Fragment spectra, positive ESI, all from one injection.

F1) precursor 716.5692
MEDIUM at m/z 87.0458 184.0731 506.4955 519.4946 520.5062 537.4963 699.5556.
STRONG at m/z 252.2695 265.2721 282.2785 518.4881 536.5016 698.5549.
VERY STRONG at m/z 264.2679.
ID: C40H78NO9+; most likely C40H77NO9 as [M+H]+. No structure assigned. Class: Sphingolipids. Retention 727 s.
Annotated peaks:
  698.5549: C40H76NO8+ loss of H2O
  282.2785: C18H36NO+
  264.2679: C18H34N+
  252.2695: C17H34N+

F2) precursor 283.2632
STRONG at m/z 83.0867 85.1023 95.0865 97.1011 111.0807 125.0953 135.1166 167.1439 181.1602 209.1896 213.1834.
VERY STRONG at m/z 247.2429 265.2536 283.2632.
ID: Composition C18H35O2+; not identified further. Retention 614 s.
Annotated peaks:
  283.2632: C18H35O2+ (precursor)
  265.2536: C18H33O+ loss of H2O
  247.2429: C18H31+ loss of 2 H2O
  209.1896: C14H25O+ loss of C4H10O
  167.1439: C11H19O+ loss of C7H16O
  135.1166: C10H15+ loss of C8H20O2
  125.0953: C8H13O+ loss of C10H22O
  111.0807: C7H11O+ loss of C11H24O
  97.1011: C7H13+ loss of C11H22O2
  95.0865: C7H11+ loss of C11H24O2

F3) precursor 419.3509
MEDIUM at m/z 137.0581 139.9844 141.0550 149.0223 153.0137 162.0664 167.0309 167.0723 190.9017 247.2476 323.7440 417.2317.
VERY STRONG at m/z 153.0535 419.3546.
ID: No confident match or formula. Retention 739 s.

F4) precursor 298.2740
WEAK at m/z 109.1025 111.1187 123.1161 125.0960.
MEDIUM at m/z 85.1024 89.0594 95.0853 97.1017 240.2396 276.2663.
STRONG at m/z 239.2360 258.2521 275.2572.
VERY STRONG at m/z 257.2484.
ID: Composition C18H36NO2+; not identified further. Retention 603 s.
Annotated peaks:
  257.2484: C16H33O2+ loss of C2H3N
  239.2360: C16H31O+ loss of C2H5NO
  97.1017: C7H13+
  95.0853: C7H11+

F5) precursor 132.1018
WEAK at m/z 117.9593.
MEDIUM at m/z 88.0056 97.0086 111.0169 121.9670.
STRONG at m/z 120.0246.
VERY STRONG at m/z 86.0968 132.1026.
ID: C6H14NO2+; most likely C6H13NO2 as [M+H]+. No structure assigned. Class: Carboxylic acids and derivatives. Retention 607 s.
Chance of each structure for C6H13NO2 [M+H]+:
  Leucine, CC(C)CC(N)C(=O)O 9%
  Isoleucine, CCC(C)C(N)C(=O)O 4%
  something else 87%
Annotated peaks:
  132.1026: C6H14NO2+ (precursor)
  86.0968: C5H12N+ loss of CH2O2

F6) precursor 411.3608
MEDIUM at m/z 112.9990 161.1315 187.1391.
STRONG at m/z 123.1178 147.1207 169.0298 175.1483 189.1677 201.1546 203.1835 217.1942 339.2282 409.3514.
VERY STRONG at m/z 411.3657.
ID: No annotation. Retention 612 s.

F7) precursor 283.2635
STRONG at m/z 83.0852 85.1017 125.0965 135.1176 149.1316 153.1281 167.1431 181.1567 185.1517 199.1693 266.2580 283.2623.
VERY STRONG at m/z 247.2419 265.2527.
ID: Composition C18H35O2+; not identified further. Retention 613 s.
Annotated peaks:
  283.2623: C18H35O2+ (precursor)
  265.2527: C18H33O+ loss of H2O
  247.2419: C18H31+ loss of 2 H2O
  199.1693: C12H23O2+ loss of C6H12
  167.1431: C11H19O+ loss of C7H16O
  153.1281: C10H17O+ loss of C8H18O
  149.1316: C11H17+ loss of C7H18O2
  135.1176: C10H15+ loss of C8H20O2
  125.0965: C8H13O+ loss of C10H22O
  85.1017: C6H13+ loss of C12H22O2
  83.0852: C6H11+

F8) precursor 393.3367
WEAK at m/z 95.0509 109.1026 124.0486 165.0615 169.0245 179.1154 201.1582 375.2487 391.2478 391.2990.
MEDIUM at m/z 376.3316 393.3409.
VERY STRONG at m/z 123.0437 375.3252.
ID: C25H45O3+; most likely C25H44O3 as [M+H]+. No structure assigned. Retention 559 s.
Annotated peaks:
  393.3409: C25H45O3+ (precursor)
  375.3252: C25H43O2+ loss of H2O
  123.0437: C7H7O2+

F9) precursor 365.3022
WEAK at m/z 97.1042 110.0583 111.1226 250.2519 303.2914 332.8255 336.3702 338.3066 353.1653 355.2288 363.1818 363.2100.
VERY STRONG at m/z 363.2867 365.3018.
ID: Unassigned. Retention 604 s.

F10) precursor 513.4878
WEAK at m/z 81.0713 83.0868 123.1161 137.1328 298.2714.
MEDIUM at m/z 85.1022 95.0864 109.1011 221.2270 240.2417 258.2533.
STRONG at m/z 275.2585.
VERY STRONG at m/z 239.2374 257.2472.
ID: Composition C32H65O4+; not identified further. Retention 603 s.
Annotated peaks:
  275.2585: C16H35O3+
  257.2472: C16H33O2+
  239.2374: C16H31O+
  221.2270: C16H29+
  109.1011: C8H13+
  95.0864: C7H11+
  85.1022: C6H13+

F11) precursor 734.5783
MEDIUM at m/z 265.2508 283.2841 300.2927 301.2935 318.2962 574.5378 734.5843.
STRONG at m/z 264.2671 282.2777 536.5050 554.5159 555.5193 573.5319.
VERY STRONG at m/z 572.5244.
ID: C40H80NO10+; most likely C40H79NO10 as [M+H]+. No structure assigned. Class: Sphingolipids. Retention 693 s.
Annotated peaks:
  572.5244: C34H70NO5+ loss of C6H10O5
  554.5159: C34H68NO4+ loss of C6H12O6
  536.5050: C34H66NO3+ loss of C6H14O7

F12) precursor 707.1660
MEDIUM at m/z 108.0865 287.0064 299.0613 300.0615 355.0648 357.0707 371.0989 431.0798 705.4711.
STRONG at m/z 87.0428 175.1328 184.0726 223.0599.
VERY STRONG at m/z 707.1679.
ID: Unassigned. Retention 713 s.

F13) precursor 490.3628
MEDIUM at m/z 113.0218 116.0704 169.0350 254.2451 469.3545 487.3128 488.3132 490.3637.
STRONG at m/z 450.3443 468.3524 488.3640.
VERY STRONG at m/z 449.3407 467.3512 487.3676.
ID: No confident match or formula. Retention 602 s.

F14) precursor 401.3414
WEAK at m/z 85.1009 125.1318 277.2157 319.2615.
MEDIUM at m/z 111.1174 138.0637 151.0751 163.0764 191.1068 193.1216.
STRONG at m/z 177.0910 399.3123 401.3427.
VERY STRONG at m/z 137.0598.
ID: Composition C27H45O2+; not identified further. Class: Prenol lipids. Retention 598 s.
Chance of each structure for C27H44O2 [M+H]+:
  CC(=CCCC1(C)CCc2cc(O)cc(C)c2O1)CCCC(C)CCCC(C)C 30%
  something else 70%
Annotated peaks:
  401.3427: C27H45O2+ (precursor)
  193.1216: C12H17O2+
  191.1068: C12H15O2+
  177.0910: C11H13O2+
  151.0751: C9H11O2+
  137.0598: C8H9O2+
  111.1174: C8H15+

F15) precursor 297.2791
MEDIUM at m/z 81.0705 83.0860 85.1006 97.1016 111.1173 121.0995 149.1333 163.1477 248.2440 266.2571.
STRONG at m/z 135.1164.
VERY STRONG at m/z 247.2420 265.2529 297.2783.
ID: Composition C19H37O2+; not identified further. Class: Fatty Acyls. Retention 578 s.
Annotated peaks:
  297.2783: C19H37O2+ (precursor)
  265.2529: C18H33O+ loss of CH4O
  247.2420: C18H31+ loss of CH6O2
  163.1477: C12H19+ loss of C7H18O2
  149.1333: C11H17+ loss of C8H20O2
  135.1164: C10H15+ loss of C9H22O2
  111.1173: C8H15+ loss of C11H22O2
  97.1016: C7H13+
  85.1006: C6H13+
  83.0860: C6H11+
  81.0705: C6H9+

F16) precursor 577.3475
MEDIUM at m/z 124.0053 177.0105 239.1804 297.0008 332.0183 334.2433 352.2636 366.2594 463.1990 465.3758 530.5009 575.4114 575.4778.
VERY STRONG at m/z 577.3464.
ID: No confident match or formula. Retention 644 s.

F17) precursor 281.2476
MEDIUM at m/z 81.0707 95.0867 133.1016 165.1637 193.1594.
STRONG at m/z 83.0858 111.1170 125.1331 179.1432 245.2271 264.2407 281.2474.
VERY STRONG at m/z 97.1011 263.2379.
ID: Composition C18H33O2+; not identified further. Class: Fatty Acyls. Retention 572 s.
Annotated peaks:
  281.2474: C18H33O2+ (precursor)
  263.2379: C18H31O+ loss of H2O
  245.2271: C18H29+ loss of 2 H2O
  193.1594: C13H21O+ loss of C5H12O
  179.1432: C12H19O+ loss of C6H14O
  165.1637: C12H21+ loss of C6H12O2
  133.1016: C10H13+ loss of C8H20O2
  125.1331: C9H17+ loss of C9H16O2
  111.1170: C8H15+ loss of C10H18O2
  97.1011: C7H13+ loss of C11H20O2
  83.0858: C6H11+ loss of C12H22O2
  81.0707: C6H9+

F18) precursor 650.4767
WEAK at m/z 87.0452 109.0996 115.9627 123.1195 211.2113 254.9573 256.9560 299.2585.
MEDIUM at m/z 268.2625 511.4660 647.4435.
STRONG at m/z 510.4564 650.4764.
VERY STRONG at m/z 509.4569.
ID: Lipid: PE 29:0 (C34H68NO8P, [M+H]+). Only the total of carbons and double bonds is known. Retention 730 s.
Annotated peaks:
  650.4764: C34H69NO8P+ (precursor)
  509.4569: C32H61O4+ loss of C2H8NO4P
  268.2625: C17H34NO+

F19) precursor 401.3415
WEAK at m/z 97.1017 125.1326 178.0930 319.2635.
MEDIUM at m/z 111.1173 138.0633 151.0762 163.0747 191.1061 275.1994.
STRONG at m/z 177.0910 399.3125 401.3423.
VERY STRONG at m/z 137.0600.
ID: Composition C27H45O2+; not identified further. Class: Prenol lipids. Retention 599 s.
Chance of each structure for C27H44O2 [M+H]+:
  CC(=CCCC1(C)CCc2cc(O)cc(C)c2O1)CCCC(C)CCCC(C)C 30%
  something else 70%
Annotated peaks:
  401.3423: C27H45O2+ (precursor)
  191.1061: C12H15O2+
  177.0910: C11H13O2+
  163.0747: C10H11O2+
  151.0762: C9H11O2+
  137.0600: C8H9O2+
  111.1173: C8H15+

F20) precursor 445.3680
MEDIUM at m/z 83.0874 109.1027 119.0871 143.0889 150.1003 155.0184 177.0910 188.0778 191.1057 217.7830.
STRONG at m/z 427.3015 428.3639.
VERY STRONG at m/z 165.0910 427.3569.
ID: Composition C29H49O3+; not identified further. Retention 590 s.
Annotated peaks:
  428.3639: C29H48O2+•
  427.3569: C29H47O2+ loss of H2O
  191.1057: C12H15O2+
  177.0910: C11H13O2+
  165.0910: C10H13O2+

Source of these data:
Organism or sample type: Mus musculus
Instrument: maXis
This injection: material: cecum; treatment: poly I:C, no Streptococcus
Study: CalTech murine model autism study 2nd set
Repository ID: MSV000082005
